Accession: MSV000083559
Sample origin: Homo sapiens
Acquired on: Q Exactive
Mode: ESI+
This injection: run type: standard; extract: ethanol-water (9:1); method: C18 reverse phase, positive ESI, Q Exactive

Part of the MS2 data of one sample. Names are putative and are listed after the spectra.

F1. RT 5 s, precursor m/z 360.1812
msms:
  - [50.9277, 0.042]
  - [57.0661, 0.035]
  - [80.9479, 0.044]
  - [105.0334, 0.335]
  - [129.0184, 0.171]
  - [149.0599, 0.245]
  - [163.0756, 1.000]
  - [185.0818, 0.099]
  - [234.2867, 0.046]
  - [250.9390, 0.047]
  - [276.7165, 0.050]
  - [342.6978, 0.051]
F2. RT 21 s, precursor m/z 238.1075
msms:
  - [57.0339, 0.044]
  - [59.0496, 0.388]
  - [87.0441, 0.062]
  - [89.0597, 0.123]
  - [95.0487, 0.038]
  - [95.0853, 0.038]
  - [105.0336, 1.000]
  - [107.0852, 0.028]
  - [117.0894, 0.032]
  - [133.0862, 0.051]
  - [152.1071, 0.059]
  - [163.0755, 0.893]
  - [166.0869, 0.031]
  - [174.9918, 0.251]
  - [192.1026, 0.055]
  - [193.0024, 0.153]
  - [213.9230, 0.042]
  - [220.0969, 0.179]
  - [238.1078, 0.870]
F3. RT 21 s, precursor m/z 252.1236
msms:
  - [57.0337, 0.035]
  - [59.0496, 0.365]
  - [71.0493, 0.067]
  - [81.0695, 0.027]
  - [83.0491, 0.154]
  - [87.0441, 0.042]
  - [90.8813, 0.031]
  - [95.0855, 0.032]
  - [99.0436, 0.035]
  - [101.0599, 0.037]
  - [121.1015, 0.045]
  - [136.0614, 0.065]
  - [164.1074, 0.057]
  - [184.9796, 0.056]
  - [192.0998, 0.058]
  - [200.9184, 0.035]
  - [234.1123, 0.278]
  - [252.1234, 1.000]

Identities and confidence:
F1 (360.1812): Likely formula C20H22O5 ([M+NH4]+, ion C20H26NO5+). Estimated probability 0.93.
Possible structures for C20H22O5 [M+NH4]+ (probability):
  Di(propylene glycol) dibenzoate, CC(COCC(C)OC(=O)c1ccccc1)OC(=O)c1ccccc1: 30%
  2-(2-benzoyloxypropoxy)propyl benzoate, CC(COC(=O)c1ccccc1)OCC(C)OC(=O)c1ccccc1: 14%
  3-(3-benzoyloxypropoxy)propyl benzoate, O=C(OCCCOCCCOC(=O)c1ccccc1)c1ccccc1: 8%
  2-(1-benzoyloxypropan-2-yloxy)propyl benzoate, CC(COC(=O)c1ccccc1)OC(C)COC(=O)c1ccccc1: 7%
  not listed: 41%
Assigned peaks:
  105.0334 = C7H5O+
  129.0184 = C5H5O4+
  149.0599 = C9H9O2+
  163.0756 = C10H11O2+ (C10H15NO3 lost)
  185.0818 = C9H13O4+ (C11H13NO lost)
F2 (238.1075): Likely formula C12H15NO4 ([M+H]+, ion C12H16NO4+). Estimated probability 0.87.
Assigned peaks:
  57.0339 = C3H5O+ (C9H11NO3 lost)
  59.0496 = C3H7O+ (C9H9NO3 lost)
  87.0441 = C4H7O2+ (C8H9NO2 lost)
  89.0597 = C4H9O2+ (C8H7NO2 lost)
  105.0336 = C7H5O+ (C5H11NO3 lost)
  133.0862 = C6H13O3+ (C6H3NO lost)
  152.1071 = C9H14NO+ (C3H2O3 lost)
  163.0755 = C10H11O2+ (C2H5NO2 lost)
  192.1026 = C11H14NO2+ (CH2O2 lost)
  220.0969 = C12H14NO3+ (H2O lost)
  238.1078 = C12H16NO4+ precursor
F3 (252.1236): Likely formula C13H17NO4 ([M+H]+, ion C13H18NO4+). Estimated probability 0.75.
Assigned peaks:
  57.0337 = C3H5O+ (C10H13NO3 lost)
  59.0496 = C3H7O+ (C10H11NO3 lost)
  71.0493 = C4H7O+ (C9H11NO3 lost)
  81.0695 = C6H9+ (C7H9NO4 lost)
  83.0491 = C5H7O+ (C8H11NO3 lost)
  87.0441 = C4H7O2+ (C9H11NO2 lost)
  95.0855 = C7H11+ (C6H7NO4 lost)
  99.0436 = C5H7O2+ (C8H11NO2 lost)
  101.0599 = C5H9O2+ (C8H9NO2 lost)
  121.1015 = C9H13+ (C4H5NO4 lost)
  136.0614 = C4H10NO4+ (C9H8 lost)
  164.1074 = C10H14NO+ (C3H4O3 lost)
  234.1123 = C13H16NO3+ (H2O lost)
  252.1234 = C13H18NO4+ precursor
